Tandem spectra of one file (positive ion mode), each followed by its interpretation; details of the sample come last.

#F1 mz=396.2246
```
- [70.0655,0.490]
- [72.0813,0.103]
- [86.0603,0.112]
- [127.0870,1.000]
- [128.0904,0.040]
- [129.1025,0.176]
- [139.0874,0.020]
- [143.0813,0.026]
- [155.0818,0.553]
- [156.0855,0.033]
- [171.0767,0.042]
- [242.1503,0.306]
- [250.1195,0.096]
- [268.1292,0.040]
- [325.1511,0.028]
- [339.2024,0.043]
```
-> C18H30N5O5+; most likely C18H29N5O5 as [M+H]+. No structure assigned. Likely class: Carboxylic acids and derivatives. Estimated probability 0.95. Eluted at 0.6 min.
Annotated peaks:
- 70.0655 = C4H8N+
- 72.0813 = C4H10N+
- 86.0603 = C4H8NO+
- 127.0870 = C6H11N2O+
- 129.1025 = C6H13N2O+
- 155.0818 = C7H11N2O2+
- 171.0767 = C7H11N2O3+
- 242.1503 = C11H20N3O3+
- 250.1195 = C12H16N3O3+
- 339.2024 = C16H27N4O4+
Possible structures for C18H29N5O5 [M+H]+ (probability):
- NCC(=O)N1CCCC1C(=O)N1CC(O)CC1C(=O)NCC(=O)N1CCCC1 (in silico): 0.15
- none of these: 0.85

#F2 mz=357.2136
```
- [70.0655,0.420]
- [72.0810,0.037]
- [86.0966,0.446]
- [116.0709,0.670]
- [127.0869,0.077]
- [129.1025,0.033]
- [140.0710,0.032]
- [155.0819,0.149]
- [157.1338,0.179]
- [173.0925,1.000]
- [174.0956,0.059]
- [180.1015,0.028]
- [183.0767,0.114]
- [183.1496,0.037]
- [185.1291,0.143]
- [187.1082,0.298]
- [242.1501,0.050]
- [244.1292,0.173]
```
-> C16H29N4O5+; most likely C16H28N4O5 as [M+H]+. No structure assigned. Likely class: Polypeptides. Estimated probability 0.98. Eluted at 1.1 min.
Annotated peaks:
- 70.0655 = C4H8N+
- 86.0966 = C5H12N+
- 116.0709 = C5H10NO2+
- 127.0869 = C6H11N2O+
- 155.0819 = C7H11N2O2+
- 157.1338 = C8H17N2O+
- 173.0925 = C7H13N2O3+
- 183.0767 = C8H11N2O3+
- 185.1291 = C9H17N2O2+
- 187.1082 = C8H15N2O3+
- 242.1501 = C11H20N3O3+
- 244.1292 = C10H18N3O4+
Possible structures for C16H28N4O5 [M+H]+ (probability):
- CC(C)CC(NC(=O)C(C)N)C(=O)NCC(=O)N1CCCC1C(=O)O (in silico): 0.10
- none of these: 0.90

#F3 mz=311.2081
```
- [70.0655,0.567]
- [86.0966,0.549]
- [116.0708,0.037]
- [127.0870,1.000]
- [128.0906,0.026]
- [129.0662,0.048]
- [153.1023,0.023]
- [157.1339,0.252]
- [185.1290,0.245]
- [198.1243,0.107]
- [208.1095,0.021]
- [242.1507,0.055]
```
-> Best ion formula, uncertain: C15H27N4O3+. Estimated probability 0.51. Eluted at 1.8 min.
Annotated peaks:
- 70.0655 = C4H8N+
- 86.0966 = C5H12N+
- 127.0870 = C6H11N2O+
- 129.0662 = C5H9N2O2+
- 157.1339 = C8H17N2O+
- 185.1290 = C9H17N2O2+
- 198.1243 = C9H16N3O2+
- 242.1507 = C11H20N3O3+

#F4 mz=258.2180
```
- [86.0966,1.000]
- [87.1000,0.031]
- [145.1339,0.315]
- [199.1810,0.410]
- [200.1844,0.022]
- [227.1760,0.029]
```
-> C13H28N3O2+; most likely C13H27N3O2 as [M+H]+. No structure assigned. Estimated probability 0.99. Eluted at 2.0 min.
Annotated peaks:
- 86.0966 = C5H12N+
- 145.1339 = C7H17N2O+
- 199.1810 = C11H23N2O+
Possible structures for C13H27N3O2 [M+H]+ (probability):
- CNC(=O)C(CC(C)C)NC(=O)C(N)CC(C)C: 0.10
- CNC(=O)C(NC(=O)C(N)CC(C)C)C(C)(C)C: 0.04
- none of these: 0.86

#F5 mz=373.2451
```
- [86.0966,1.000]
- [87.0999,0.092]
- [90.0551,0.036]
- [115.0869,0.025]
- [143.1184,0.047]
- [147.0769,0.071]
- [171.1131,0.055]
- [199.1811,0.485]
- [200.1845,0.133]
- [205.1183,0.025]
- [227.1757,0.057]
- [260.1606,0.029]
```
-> C17H33N4O5+; most likely C17H32N4O5 as [M+H]+. No structure assigned. Likely class: Polypeptides. Estimated probability 0.99. Eluted at 2.3 min.
Annotated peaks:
- 86.0966 = C5H12N+
- 143.1184 = C7H15N2O+
- 147.0769 = C5H11N2O3+
- 171.1131 = C8H15N2O2+
- 199.1811 = C11H23N2O+
- 227.1757 = C12H23N2O2+

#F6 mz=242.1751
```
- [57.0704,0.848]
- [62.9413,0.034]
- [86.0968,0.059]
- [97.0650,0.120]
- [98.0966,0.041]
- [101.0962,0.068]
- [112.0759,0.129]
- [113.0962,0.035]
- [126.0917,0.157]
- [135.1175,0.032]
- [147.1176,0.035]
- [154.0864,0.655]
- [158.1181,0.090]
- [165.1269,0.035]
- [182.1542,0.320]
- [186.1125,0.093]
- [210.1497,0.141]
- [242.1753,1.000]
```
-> Ion formula C13H24NO3+; adduct and structure open. Estimated probability 0.99. Eluted at 5.0 min.
Annotated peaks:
- 57.0704 = C4H9+
- 86.0968 = C5H12N+
- 97.0650 = C6H9O+
- 98.0966 = C6H12N+
- 101.0962 = C6H13O+
- 112.0759 = C6H10NO+
- 113.0962 = C7H13O+
- 126.0917 = C7H12NO+
- 147.1176 = C11H15+
- 154.0864 = C8H12NO2+
- 158.1181 = C8H16NO2+
- 165.1269 = C11H17O+
- 182.1542 = C11H20NO+
- 186.1125 = C9H16NO3+
- 210.1497 = C12H20NO2+
- 242.1753 = C13H24NO3+ precursor

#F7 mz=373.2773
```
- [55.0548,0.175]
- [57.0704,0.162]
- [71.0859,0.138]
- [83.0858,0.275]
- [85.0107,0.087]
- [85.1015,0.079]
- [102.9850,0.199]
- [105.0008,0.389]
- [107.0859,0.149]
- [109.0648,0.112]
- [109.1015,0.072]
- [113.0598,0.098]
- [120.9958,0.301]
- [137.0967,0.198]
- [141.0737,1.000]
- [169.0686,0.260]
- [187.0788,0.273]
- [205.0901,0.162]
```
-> C21H41O3S+; most likely C21H40O3S as [M+H]+. No structure assigned. Estimated probability 0.91. Eluted at 7.4 min.
Annotated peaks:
- 55.0548 = C4H7+
- 57.0704 = C4H9+
- 71.0859 = C5H11+
- 83.0858 = C6H11+
- 85.0107 = C4H5S+
- 85.1015 = C6H13+
- 102.9850 = C3H3O2S+
- 105.0008 = C3H5O2S+
- 107.0859 = C8H11+
- 109.0648 = C7H9O+
- 109.1015 = C8H13+
- 113.0598 = C6H9O2+
- 120.9958 = C3H5O3S+
- 137.0967 = C9H13O+
- 141.0737 = C8H13S+
- 169.0686 = C9H13OS+
- 187.0788 = C9H15O2S+
- 205.0901 = C9H17O3S+

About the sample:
Organism: Homo sapiens
Instrument: Q Exactive
Study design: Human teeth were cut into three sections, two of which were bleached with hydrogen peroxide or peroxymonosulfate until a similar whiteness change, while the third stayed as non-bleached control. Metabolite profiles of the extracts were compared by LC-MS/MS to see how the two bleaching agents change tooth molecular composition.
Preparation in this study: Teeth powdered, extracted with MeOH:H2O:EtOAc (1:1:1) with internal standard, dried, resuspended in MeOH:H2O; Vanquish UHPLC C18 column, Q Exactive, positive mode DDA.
Material: tooth crown (enamel and dentin)
Method: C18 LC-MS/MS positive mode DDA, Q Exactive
Treatment: no bleaching (control)
Title: phase 3 300 human teeth samples
